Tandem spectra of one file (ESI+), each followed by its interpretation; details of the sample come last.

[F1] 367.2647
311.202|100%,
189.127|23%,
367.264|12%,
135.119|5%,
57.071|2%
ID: Best ion formula, uncertain: C25H35O2+. tR 1032 s.

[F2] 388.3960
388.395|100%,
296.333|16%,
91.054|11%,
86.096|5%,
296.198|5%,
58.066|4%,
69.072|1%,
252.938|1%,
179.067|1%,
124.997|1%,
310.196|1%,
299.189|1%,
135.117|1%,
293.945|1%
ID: Ion formula C27H50N+; adduct and structure open. Likely class: Benzene and substituted derivatives. tR 999 s.

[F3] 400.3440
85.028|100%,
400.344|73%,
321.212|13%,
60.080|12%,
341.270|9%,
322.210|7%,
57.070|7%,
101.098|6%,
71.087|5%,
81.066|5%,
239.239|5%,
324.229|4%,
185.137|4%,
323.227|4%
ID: Level 3: CAR 16:0 | C23H45NO4 | [M+H]+. tR 966 s.

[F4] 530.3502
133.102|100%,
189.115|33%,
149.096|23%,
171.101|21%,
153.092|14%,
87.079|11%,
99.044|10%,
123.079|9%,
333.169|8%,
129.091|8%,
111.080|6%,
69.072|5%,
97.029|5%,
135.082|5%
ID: Ion formula C31H48NO6+; adduct and structure open. tR 1026 s.

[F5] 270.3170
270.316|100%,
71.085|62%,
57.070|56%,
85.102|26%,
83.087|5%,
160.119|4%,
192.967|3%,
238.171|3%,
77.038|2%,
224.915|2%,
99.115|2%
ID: Ion formula C18H40N+; adduct and structure open. Likely class: Organonitrogen compounds. tR 992 s.

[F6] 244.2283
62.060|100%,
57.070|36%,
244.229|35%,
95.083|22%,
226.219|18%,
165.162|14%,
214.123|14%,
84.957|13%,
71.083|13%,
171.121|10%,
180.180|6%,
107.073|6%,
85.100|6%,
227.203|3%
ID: Level 3: NAE 12:0 | C14H29NO2 | [M+H]+. tR 949 s.

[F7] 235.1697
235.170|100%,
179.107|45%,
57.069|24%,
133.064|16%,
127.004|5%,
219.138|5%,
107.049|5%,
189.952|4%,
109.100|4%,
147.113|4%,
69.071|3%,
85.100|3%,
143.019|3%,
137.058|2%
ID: Likely formula C15H22O2 ([M+H]+, ion C15H23O2+). tR 917 s.
Possible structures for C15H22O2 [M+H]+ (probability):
  CCc1ccc(C(=O)OC(CC)C(C)C)cc1: 0.31
  not listed: 0.69

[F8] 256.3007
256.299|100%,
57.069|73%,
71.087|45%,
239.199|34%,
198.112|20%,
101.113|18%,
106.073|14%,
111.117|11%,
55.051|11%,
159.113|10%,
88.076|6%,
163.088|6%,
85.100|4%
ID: Ion formula C17H38N+; adduct and structure open. Likely class: Organonitrogen compounds. tR 980 s.

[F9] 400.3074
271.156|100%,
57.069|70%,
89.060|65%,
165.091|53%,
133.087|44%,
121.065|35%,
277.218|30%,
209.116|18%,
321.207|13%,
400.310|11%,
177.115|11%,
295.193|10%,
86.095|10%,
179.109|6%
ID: Ion formula C22H42NO5+; adduct and structure open. Likely class: Benzene and substituted derivatives. tR 989 s.

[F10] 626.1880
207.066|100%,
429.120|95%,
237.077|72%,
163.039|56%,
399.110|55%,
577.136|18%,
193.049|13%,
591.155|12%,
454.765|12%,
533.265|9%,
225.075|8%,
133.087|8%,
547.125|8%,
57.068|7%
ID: Likely formula C31H28O13 ([M+NH4]+, ion C31H32NO13+). tR 930 s.
Possible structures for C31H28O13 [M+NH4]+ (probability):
  COC(=O)c1ccc(C(=O)OCCOC(=O)c2ccc(C(=O)OCCOC(=O)c3ccc(C(=O)OCCO)cc3)cc2)cc1 (in silico): 0.15
  not listed: 0.85

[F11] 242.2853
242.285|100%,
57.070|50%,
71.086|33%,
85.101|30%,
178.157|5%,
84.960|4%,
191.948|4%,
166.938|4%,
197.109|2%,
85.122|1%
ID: Ion formula C16H36N+; adduct and structure open. Likely class: Organonitrogen compounds. tR 956 s.

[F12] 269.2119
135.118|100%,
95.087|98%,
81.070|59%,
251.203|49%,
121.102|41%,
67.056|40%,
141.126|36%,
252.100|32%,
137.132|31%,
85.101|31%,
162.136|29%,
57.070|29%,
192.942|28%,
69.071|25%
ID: Ion formula C16H29O3+; adduct and structure open. tR 944 s.

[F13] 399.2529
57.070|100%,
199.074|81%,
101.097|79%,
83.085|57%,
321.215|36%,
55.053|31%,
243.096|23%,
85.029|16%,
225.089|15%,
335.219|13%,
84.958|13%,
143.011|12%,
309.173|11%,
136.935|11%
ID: [M+H]+ of C18H39O7P. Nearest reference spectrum Tri(butoxyethyl)phosphate, CCCCOCCOP(=O)(OCCOCCCC)OCCOCCCC; the fit is partial, so an isomer is as likely. Compound class: Organic acids and derivatives / Organic phosphoric acids and derivatives. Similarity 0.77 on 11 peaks. tR 966 s.

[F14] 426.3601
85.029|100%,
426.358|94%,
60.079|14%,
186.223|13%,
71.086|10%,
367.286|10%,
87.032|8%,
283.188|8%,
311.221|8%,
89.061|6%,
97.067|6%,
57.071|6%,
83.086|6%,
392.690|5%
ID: Lipid: CAR 18:1 (C25H47NO4, [M+H]+). The chain is known only by its carbons and double bonds. tR 976 s.

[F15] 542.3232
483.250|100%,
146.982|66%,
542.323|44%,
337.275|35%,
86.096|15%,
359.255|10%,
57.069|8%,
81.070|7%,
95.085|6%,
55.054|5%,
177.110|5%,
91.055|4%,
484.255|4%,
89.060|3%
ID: Likely formula C26H50NO7P ([M+Na]+, ion C26H50NNaO7P+). Likely class: Glycerophospholipids. tR 1025 s.

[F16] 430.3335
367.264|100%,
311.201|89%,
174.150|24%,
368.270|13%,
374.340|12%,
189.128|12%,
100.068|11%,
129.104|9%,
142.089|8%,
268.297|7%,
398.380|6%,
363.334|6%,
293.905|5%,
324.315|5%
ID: Ion formula C27H44NO3+; adduct and structure open. tR 984 s.

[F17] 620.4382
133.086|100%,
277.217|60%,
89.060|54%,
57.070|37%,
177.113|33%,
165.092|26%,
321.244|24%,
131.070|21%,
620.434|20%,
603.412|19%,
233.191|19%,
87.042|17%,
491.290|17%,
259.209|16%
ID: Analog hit: Nonoxynol-9 | CCCCCCCCCc1ccc(OCCOCCOCCOCCOCCOCCOCCOCCOCCO)cc1 | [M+NH4]+ | delta -14.0157 | -CH2. That gives C32H58O10 ([M+NH4]+). The link is tentative. tR 998 s.

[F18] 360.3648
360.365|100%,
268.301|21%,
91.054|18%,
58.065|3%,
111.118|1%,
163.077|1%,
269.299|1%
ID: Cetalkonium, CCCCCCCCCCCCCCCC[N+](C)(C)Cc1ccccc1 or a close isomer (C25H46N, [M]+). Likely class: Benzene and substituted derivatives. tR 965 s.
Possible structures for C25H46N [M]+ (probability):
  Cetalkonium, CCCCCCCCCCCCCCCC[N+](C)(C)Cc1ccccc1: 0.96
  not listed: 0.04

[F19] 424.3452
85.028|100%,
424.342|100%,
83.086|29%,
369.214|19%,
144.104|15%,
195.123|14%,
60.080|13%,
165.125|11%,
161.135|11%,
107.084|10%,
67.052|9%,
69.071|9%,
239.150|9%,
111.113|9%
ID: Ion formula C25H46NO4+; adduct and structure open. Likely class: Fatty Acyls. tR 953 s.

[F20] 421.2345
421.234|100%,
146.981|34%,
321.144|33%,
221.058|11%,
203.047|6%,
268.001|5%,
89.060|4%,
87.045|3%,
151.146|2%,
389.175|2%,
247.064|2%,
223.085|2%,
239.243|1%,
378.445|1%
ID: Likely formula C18H39O7P ([M+Na]+, ion C18H39NaO7P+). Likely class: Organic phosphoric acids and derivatives. tR 965 s.
Possible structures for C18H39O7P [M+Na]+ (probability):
  Tri(butoxyethyl)phosphate, CCCCOCCOP(=O)(OCCOCCCC)OCCOCCCC: 0.17
  not listed: 0.83

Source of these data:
Sample origin: Mus musculus
Mass spectrometer: 6545 Q-TOF LC/MS
Preparation in this study: BALF extracted with chloroform-methanol-water (1:3:1); Agilent 6545 Q-TOF, Poroshell 120 SB-C18 reversed-phase column, positive ESI mode, MS1 threshold 1E4, MS2 1E3.
Study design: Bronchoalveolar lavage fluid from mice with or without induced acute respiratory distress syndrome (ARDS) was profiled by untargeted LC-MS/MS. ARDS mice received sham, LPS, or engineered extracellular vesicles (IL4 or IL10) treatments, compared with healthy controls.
This injection: health: ARDS; latitude and longitude as deposited: 40.00 N, 83.02 W; extract: chloroform-methanol-water (1:3:1); treatment: ARDS, engineered EVs (IL10); material: bronchoalveolar lavage fluid
Study: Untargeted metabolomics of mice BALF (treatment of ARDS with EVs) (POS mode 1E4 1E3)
